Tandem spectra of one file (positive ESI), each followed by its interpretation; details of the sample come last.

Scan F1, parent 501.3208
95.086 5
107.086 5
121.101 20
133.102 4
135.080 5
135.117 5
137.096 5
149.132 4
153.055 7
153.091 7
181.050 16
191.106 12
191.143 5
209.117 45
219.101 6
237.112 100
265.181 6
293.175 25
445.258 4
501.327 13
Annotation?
Composition C30H45O6+; not identified further. (p = 0.99). Elutes at 11.0 min.
Assigned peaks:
- 95.086 C7H11+
- 107.086 C8H11+
- 121.101 C9H13+
- 133.102 C10H13+
- 135.080 C9H11O+
- 135.117 C10H15+
- 137.096 C9H13O+
- 149.132 C11H17+
- 153.055 C8H9O3+
- 153.091 C9H13O2+
- 181.050 C9H9O4+
- 191.106 C12H15O2+
- 191.143 C13H19O+
- 209.117 C12H17O3+
- 219.101 C13H15O3+
- 237.112 C13H17O4+
- 265.181 C16H25O3+
- 293.175 C17H25O4+
- 501.327 precursor

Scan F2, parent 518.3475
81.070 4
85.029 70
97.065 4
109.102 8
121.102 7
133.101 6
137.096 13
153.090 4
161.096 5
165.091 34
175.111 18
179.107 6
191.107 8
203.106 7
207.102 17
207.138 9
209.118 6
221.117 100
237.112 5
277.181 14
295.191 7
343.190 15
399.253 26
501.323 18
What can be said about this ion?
C30H48NO6+; most likely C30H44O6 as [M+NH4]+. No structure assigned. (p = 0.98). Elutes at 11.1 min.
Assigned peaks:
- 81.070 C6H9+
- 85.029 C4H5O2+
- 97.065 C6H9O+
- 109.102 C8H13+
- 121.102 C9H13+
- 133.101 C10H13+
- 137.096 C9H13O+
- 153.090 C9H13O2+
- 161.096 C11H13O+
- 165.091 C10H13O2+
- 175.111 C12H15O+
- 179.107 C11H15O2+
- 191.107 C12H15O2+
- 203.106 C13H15O2+
- 207.102 C12H15O3+
- 207.138 C13H19O2+
- 209.118 C12H17O3+
- 221.117 C13H17O3+
- 237.112 C13H17O4+
- 277.181 C17H25O3+
- 295.191 C17H27O4+
- 343.190 C21H27O4+
- 399.253 C25H35O4+
- 501.323 C30H45O6+

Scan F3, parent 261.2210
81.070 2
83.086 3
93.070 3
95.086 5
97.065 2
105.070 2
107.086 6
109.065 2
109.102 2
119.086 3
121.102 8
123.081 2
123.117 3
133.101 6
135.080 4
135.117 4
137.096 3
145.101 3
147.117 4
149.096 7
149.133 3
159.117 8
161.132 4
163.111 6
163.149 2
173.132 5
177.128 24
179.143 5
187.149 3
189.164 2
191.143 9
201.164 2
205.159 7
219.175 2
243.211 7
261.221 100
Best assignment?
Composition C18H29O+; not identified further. (p = 1.00). Elutes at 11.1 min.
Assigned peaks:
- 81.070 C6H9+
- 83.086 C6H11+
- 93.070 C7H9+
- 95.086 C7H11+
- 97.065 C6H9O+
- 105.070 C8H9+
- 107.086 C8H11+
- 109.065 C7H9O+
- 109.102 C8H13+
- 119.086 C9H11+
- 121.102 C9H13+
- 123.081 C8H11O+
- 123.117 C9H15+
- 133.101 C10H13+
- 135.080 C9H11O+
- 135.117 C10H15+
- 137.096 C9H13O+
- 145.101 C11H13+
- 147.117 C11H15+
- 149.096 C10H13O+
- 149.133 C11H17+
- 159.117 C12H15+
- 161.132 C12H17+
- 163.111 C11H15O+
- 163.149 C12H19+
- 173.132 C13H17+
- 177.128 C12H17O+
- 179.143 C12H19O+
- 187.149 C14H19+
- 189.164 C14H21+
- 191.143 C13H19O+
- 201.164 C15H21+
- 205.159 C14H21O+
- 219.175 C15H23O+
- 243.211 C18H27+
- 261.221 precursor

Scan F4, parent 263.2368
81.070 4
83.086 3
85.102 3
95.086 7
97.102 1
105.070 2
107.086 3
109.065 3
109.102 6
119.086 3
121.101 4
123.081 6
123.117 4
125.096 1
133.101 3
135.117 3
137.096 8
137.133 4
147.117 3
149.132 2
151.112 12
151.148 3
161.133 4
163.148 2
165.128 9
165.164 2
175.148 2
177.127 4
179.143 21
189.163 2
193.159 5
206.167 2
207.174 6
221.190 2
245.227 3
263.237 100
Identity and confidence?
Composition C18H31O+; not identified further. (p = 1.00). Elutes at 11.2 min.
Assigned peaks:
- 81.070 C6H9+
- 83.086 C6H11+
- 85.102 C6H13+
- 95.086 C7H11+
- 97.102 C7H13+
- 105.070 C8H9+
- 107.086 C8H11+
- 109.065 C7H9O+
- 109.102 C8H13+
- 119.086 C9H11+
- 121.101 C9H13+
- 123.081 C8H11O+
- 123.117 C9H15+
- 125.096 C8H13O+
- 133.101 C10H13+
- 135.117 C10H15+
- 137.096 C9H13O+
- 137.133 C10H17+
- 147.117 C11H15+
- 149.132 C11H17+
- 151.112 C10H15O+
- 151.148 C11H19+
- 161.133 C12H17+
- 163.148 C12H19+
- 165.128 C11H17O+
- 165.164 C12H21+
- 175.148 C13H19+
- 177.127 C12H17O+
- 179.143 C12H19O+
- 189.163 C14H21+
- 193.159 C13H21O+
- 206.167 C14H22O+•
- 207.174 C14H23O+
- 221.190 C15H25O+
- 245.227 C18H29+
- 263.237 precursor

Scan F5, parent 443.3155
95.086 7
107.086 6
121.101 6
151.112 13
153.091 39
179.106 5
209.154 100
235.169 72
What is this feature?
Composition C28H43O4+; not identified further. (p = 0.95). Elutes at 11.2 min.
Assigned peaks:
- 95.086 C7H11+
- 107.086 C8H11+
- 121.101 C9H13+
- 151.112 C10H15O+
- 153.091 C9H13O2+
- 179.106 C11H15O2+
- 209.154 C13H21O2+
- 235.169 C15H23O2+

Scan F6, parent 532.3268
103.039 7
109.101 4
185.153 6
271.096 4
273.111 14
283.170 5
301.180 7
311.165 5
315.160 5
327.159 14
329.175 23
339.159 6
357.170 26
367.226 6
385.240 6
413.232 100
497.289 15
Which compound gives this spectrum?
C30H46NO7+; most likely C30H42O7 as [M+NH4]+. No structure assigned. (p = 0.96). Elutes at 11.3 min.
Assigned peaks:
- 103.039 C4H7O3+
- 109.101 C8H13+
- 185.153 C11H21O2+
- 271.096 C16H15O4+
- 283.170 C19H23O2+
- 301.180 C19H25O3+
- 311.165 C20H23O3+
- 315.160 C19H23O4+
- 329.175 C20H25O4+
- 357.170 C21H25O5+
- 413.232 C25H33O5+

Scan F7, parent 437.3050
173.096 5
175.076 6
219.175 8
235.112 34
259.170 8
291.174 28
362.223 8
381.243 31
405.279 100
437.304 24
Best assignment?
Composition C29H41O3+; not identified further. (p = 0.99). Elutes at 11.7 min.
Assigned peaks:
- 173.096 C12H13O+
- 175.076 C11H11O2+
- 219.175 C15H23O+
- 235.112 C17H15O+
- 259.170 C17H23O2+
- 291.174 C21H23O+
- 381.243 C25H33O3+
- 405.279 C28H37O2+
- 437.304 precursor

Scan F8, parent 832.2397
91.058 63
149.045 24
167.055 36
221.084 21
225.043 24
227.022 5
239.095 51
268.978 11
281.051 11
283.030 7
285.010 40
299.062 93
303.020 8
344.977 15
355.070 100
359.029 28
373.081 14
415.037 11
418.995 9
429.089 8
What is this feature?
Unassigned. Elutes at 12.7 min.

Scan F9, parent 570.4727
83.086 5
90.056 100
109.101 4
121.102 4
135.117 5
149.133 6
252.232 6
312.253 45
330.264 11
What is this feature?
Composition C33H64NO6+; not identified further. Class: Carboxylic acids and derivatives. (p = 0.96). Elutes at 13.0 min.
Assigned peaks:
- 83.086 C6H11+
- 90.056 C3H8NO2+
- 109.101 C8H13+
- 121.102 C9H13+
- 135.117 C10H15+
- 149.133 C11H17+
- 252.232 C16H30NO+
- 312.253 C18H34NO3+
- 330.264 C18H36NO4+

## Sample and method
Source given for the study: environmental samples
MS platform: Q Exactive
Preparation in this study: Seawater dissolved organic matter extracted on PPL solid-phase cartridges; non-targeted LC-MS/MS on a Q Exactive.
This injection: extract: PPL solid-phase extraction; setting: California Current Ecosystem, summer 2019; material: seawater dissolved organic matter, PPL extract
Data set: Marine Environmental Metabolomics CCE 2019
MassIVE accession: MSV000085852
